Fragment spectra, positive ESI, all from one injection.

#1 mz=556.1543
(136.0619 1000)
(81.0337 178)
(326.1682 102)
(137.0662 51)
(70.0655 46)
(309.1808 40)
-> Ion C20H27N7O10P+, likely [M+H]+ of C20H26N7O10P; structure open. RT = 0.9 min.
Peak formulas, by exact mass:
- m/z 70.0655 C4H8N+
- m/z 81.0337 C5H5O+
- m/z 136.0619 C5H6N5+
Possible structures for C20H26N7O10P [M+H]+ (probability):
- Cc1cn(C2CC(OP(=O)(O)OCC3OC(n4cnc5c(N)ncnc54)CC3O)C(CO)O2)c(=O)[nH]c1=O 47%
- Cc1cn(C2CC(O)C(COP(=O)(O)OC3CC(n4cnc5c(N)ncnc54)OC3CO)O2)c(=O)[nH]c1=O 10%
- Cc1cn(C2CC(OP(=O)(O)OC3CC(n4cnc5c(N)ncnc54)OC3CO)C(CO)O2)c(=O)[nH]c1=O (in silico) 3%
- none of these 40%

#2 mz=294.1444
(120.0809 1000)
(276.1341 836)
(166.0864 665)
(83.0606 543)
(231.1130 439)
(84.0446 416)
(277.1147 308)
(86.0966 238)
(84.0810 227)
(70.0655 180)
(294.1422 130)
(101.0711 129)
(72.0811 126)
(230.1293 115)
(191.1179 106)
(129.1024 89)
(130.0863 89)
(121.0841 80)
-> Ion formula C14H20N3O4+; adduct and structure open. Class: Carboxylic acids and derivatives. RT = 1.0 min.
Peak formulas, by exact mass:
- m/z 70.0655 C4H8N+
- m/z 72.0811 C4H10N+
- m/z 83.0606 C4H7N2+
- m/z 84.0446 C4H6NO+
- m/z 84.0810 C5H10N+
- m/z 86.0966 C5H12N+
- m/z 101.0711 C4H9N2O+
- m/z 129.1024 C6H13N2O+
- m/z 130.0863 C6H12NO2+
- m/z 166.0864 C9H12NO2+
- m/z 191.1179 C11H15N2O+
- m/z 230.1293 C13H16N3O+
- m/z 231.1130 C13H15N2O2+
- m/z 276.1341 C14H18N3O3+
- m/z 294.1422 C14H20N3O4+ (precursor)

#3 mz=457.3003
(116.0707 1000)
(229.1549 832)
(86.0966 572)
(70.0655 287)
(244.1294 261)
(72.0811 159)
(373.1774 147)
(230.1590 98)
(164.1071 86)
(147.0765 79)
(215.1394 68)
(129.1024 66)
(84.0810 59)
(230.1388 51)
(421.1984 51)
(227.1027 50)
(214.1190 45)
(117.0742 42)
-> Ion formula C22H41N4O6+; adduct and structure open. Class: Carboxylic acids and derivatives. RT = 1.1 min.
Peak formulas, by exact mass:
- m/z 70.0655 C4H8N+
- m/z 72.0811 C4H10N+
- m/z 84.0810 C5H10N+
- m/z 86.0966 C5H12N+
- m/z 116.0707 C5H10NO2+
- m/z 129.1024 C6H13N2O+
- m/z 147.0765 C5H11N2O3+
- m/z 164.1071 C10H14NO+
- m/z 214.1190 C9H16N3O3+
- m/z 215.1394 C10H19N2O3+
- m/z 227.1027 C10H15N2O4+
- m/z 229.1549 C11H21N2O3+
- m/z 230.1388 C11H20NO4+
- m/z 244.1294 C10H18N3O4+

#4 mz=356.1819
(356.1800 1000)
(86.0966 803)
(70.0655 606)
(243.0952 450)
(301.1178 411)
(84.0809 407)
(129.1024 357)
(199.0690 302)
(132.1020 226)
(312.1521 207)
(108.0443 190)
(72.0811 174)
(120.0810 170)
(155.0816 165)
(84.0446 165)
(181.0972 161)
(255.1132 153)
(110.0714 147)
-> Ion C14H27N3NaO6+, likely [M+Na]+ of C14H27N3O6; structure open. RT = 1.1 min.
Peak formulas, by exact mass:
- m/z 70.0655 C4H8N+
- m/z 72.0811 C4H10N+
- m/z 84.0446 C4H6NO+
- m/z 84.0809 C5H10N+
- m/z 86.0966 C5H12N+
- m/z 108.0443 C6H6NO+
- m/z 110.0714 C5H8N3+
- m/z 129.1024 C6H13N2O+
- m/z 132.1020 C6H14NO2+
- m/z 155.0816 C7H11N2O2+
- m/z 181.0972 C9H13N2O2+
- m/z 199.0690 C6H12N2NaO4+
- m/z 243.0952 C8H16N2NaO5+
- m/z 312.1521 C12H23N3NaO5+
- m/z 356.1800 C14H27N3NaO6+ (precursor)

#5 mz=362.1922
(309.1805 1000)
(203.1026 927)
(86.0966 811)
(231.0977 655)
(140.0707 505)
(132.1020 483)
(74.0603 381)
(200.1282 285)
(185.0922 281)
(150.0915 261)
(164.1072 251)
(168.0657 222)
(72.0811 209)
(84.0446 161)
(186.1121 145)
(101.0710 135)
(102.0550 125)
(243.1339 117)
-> Ion C15H28N3O7+, likely [M+H]+ of C15H27N3O7; structure open. RT = 1.2 min.
Peak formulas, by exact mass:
- m/z 72.0811 C4H10N+
- m/z 74.0603 C3H8NO+
- m/z 84.0446 C4H6NO+
- m/z 86.0966 C5H12N+
- m/z 101.0710 C4H9N2O+
- m/z 102.0550 C4H8NO2+
- m/z 132.1020 C6H14NO2+
- m/z 140.0707 C7H10NO2+
- m/z 150.0915 C9H12NO+
- m/z 164.1072 C10H14NO+
- m/z 168.0657 C8H10NO3+
- m/z 185.0922 C8H13N2O3+
- m/z 186.1121 C9H16NO3+
- m/z 200.1282 C10H18NO3+
- m/z 203.1026 C8H15N2O4+
- m/z 231.0977 C9H15N2O5+
- m/z 243.1339 C11H19N2O4+
Possible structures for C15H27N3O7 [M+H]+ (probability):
- Thr-Glu-Leu, CC(C)CC(NC(=O)C(CCC(=O)O)NC(=O)C(N)C(C)O)C(=O)O 6%
- Thr-Glu-Ile, CCC(C)C(NC(=O)C(CCC(=O)O)NC(=O)C(N)C(C)O)C(=O)O 5%
- none of these 89%

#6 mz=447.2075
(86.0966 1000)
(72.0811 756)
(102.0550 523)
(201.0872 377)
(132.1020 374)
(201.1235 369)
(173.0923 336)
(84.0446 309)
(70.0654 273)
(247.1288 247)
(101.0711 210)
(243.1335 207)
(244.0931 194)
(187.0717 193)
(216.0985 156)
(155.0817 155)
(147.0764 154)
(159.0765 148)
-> Ion C18H31N4O9+, likely [M+H]+ of C18H30N4O9; structure open. RT = 1.3 min.
Peak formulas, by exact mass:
- m/z 70.0654 C4H8N+
- m/z 72.0811 C4H10N+
- m/z 84.0446 C4H6NO+
- m/z 86.0966 C5H12N+
- m/z 101.0711 C4H9N2O+
- m/z 102.0550 C4H8NO2+
- m/z 132.1020 C6H14NO2+
- m/z 147.0764 C5H11N2O3+
- m/z 155.0817 C7H11N2O2+
- m/z 159.0765 C6H11N2O3+
- m/z 173.0923 C7H13N2O3+
- m/z 187.0717 C7H11N2O4+
- m/z 201.0872 C8H13N2O4+
- m/z 201.1235 C9H17N2O3+
- m/z 216.0985 C8H14N3O4+
- m/z 243.1335 C11H19N2O4+
- m/z 244.0931 C9H14N3O5+
- m/z 247.1288 C10H19N2O5+

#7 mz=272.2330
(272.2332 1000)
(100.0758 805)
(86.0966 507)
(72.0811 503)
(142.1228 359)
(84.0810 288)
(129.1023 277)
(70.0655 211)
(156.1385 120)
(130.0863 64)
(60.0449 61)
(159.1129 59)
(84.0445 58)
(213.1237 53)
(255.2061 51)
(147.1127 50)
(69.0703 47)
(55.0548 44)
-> Ion C14H30N3O2+, likely [M+H]+ of C14H29N3O2; structure open. RT = 1.4 min.
Peak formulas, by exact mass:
- m/z 55.0548 C4H7+
- m/z 60.0449 C2H6NO+
- m/z 69.0703 C5H9+
- m/z 70.0655 C4H8N+
- m/z 72.0811 C4H10N+
- m/z 84.0445 C4H6NO+
- m/z 84.0810 C5H10N+
- m/z 86.0966 C5H12N+
- m/z 100.0758 C5H10NO+
- m/z 129.1023 C6H13N2O+
- m/z 130.0863 C6H12NO2+
- m/z 142.1228 C8H16NO+
- m/z 147.1127 C6H15N2O2+
- m/z 156.1385 C9H18NO+
- m/z 159.1129 C7H15N2O2+
- m/z 255.2061 C14H27N2O2+
- m/z 272.2332 C14H30N3O2+ (precursor)

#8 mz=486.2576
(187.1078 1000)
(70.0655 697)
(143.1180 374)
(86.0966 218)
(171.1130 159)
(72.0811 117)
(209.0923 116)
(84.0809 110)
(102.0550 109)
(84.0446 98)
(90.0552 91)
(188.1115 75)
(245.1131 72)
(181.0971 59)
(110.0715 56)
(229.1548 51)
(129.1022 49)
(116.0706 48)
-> Ion formula C21H36N5O8+; adduct and structure open. RT = 1.5 min.
Peak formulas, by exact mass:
- m/z 70.0655 C4H8N+
- m/z 72.0811 C4H10N+
- m/z 84.0446 C4H6NO+
- m/z 84.0809 C5H10N+
- m/z 86.0966 C5H12N+
- m/z 90.0552 C3H8NO2+
- m/z 102.0550 C4H8NO2+
- m/z 110.0715 C5H8N3+
- m/z 116.0706 C5H10NO2+
- m/z 129.1022 C6H13N2O+
- m/z 143.1180 C7H15N2O+
- m/z 171.1130 C8H15N2O2+
- m/z 181.0971 C9H13N2O2+
- m/z 187.1078 C8H15N2O3+
- m/z 209.0923 C10H13N2O3+
- m/z 229.1548 C11H21N2O3+
- m/z 245.1131 C10H17N2O5+

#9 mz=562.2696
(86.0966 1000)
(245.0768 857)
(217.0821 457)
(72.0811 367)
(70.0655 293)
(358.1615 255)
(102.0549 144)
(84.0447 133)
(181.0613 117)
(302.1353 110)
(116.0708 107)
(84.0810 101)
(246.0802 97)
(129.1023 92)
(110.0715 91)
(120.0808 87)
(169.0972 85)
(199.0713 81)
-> Ion C23H40N5O11+, likely [M+H]+ of C23H39N5O11; structure open. RT = 1.5 min.
Peak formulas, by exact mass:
- m/z 70.0655 C4H8N+
- m/z 72.0811 C4H10N+
- m/z 84.0447 C4H6NO+
- m/z 84.0810 C5H10N+
- m/z 86.0966 C5H12N+
- m/z 102.0549 C4H8NO2+
- m/z 110.0715 C5H8N3+
- m/z 116.0708 C5H10NO2+
- m/z 129.1023 C6H13N2O+
- m/z 169.0972 C8H13N2O2+
- m/z 181.0613 C8H9N2O3+
- m/z 199.0713 C8H11N2O4+
- m/z 217.0821 C8H13N2O5+
- m/z 245.0768 C9H13N2O6+
- m/z 302.1353 C12H20N3O6+
- m/z 358.1615 C15H24N3O7+

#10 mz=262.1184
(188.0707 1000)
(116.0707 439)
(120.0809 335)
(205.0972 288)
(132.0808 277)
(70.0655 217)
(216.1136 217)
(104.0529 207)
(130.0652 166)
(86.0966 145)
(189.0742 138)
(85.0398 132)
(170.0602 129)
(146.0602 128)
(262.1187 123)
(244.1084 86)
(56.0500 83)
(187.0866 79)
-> Ion formula C13H16N3O3+; adduct and structure open. RT = 1.6 min.
Peak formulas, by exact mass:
- m/z 56.0500 C3H6N+
- m/z 70.0655 C4H8N+
- m/z 85.0398 C3H5N2O+
- m/z 86.0966 C5H12N+
- m/z 116.0707 C5H10NO2+
- m/z 130.0652 C9H8N+
- m/z 132.0808 C9H10N+
- m/z 146.0602 C9H8NO+
- m/z 170.0602 C11H8NO+
- m/z 187.0866 C11H11N2O+
- m/z 188.0707 C11H10NO2+
- m/z 205.0972 C11H13N2O2+
- m/z 216.1136 C12H14N3O+
- m/z 244.1084 C13H14N3O2+
- m/z 262.1187 C13H16N3O3+ (precursor)

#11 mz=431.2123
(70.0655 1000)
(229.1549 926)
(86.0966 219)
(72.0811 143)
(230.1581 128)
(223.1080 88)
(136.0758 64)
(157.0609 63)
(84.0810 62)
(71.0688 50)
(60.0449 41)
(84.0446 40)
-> Ion C18H31N4O8+, likely [M+H]+ of C18H30N4O8; structure open. RT = 1.7 min.
Peak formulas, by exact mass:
- m/z 60.0449 C2H6NO+
- m/z 70.0655 C4H8N+
- m/z 72.0811 C4H10N+
- m/z 84.0446 C4H6NO+
- m/z 84.0810 C5H10N+
- m/z 86.0966 C5H12N+
- m/z 136.0758 C8H10NO+
- m/z 157.0609 C6H9N2O3+
- m/z 223.1080 C11H15N2O3+
- m/z 229.1549 C11H21N2O3+

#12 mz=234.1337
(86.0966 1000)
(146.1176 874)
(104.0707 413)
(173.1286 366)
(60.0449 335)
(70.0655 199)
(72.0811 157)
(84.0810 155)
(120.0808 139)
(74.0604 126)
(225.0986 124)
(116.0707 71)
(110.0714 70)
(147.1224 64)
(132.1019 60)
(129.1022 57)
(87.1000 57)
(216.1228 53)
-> Ion C10H20NO5+, likely [M+H]+ of C10H19NO5; structure open. Class: Carboxylic acids and derivatives. RT = 1.7 min.
Peak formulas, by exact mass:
- m/z 60.0449 C2H6NO+
- m/z 70.0655 C4H8N+
- m/z 72.0811 C4H10N+
- m/z 74.0604 C3H8NO+
- m/z 84.0810 C5H10N+
- m/z 86.0966 C5H12N+
- m/z 104.0707 C4H10NO2+
- m/z 116.0707 C5H10NO2+
- m/z 132.1019 C6H14NO2+
- m/z 146.1176 C7H16NO2+
- m/z 216.1228 C10H18NO4+
Possible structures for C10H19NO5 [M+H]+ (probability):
- Methyl pantothenate, COC(=O)CCNC(=O)C(O)C(C)(C)CO 15%
- none of these 85%

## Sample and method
Organism or sample type: Mus musculus
Instrument: Q Exactive
Method: C18 UHPLC, Q Exactive, positive mode
Strain: C57BL/6N
Material: feces
Dataset: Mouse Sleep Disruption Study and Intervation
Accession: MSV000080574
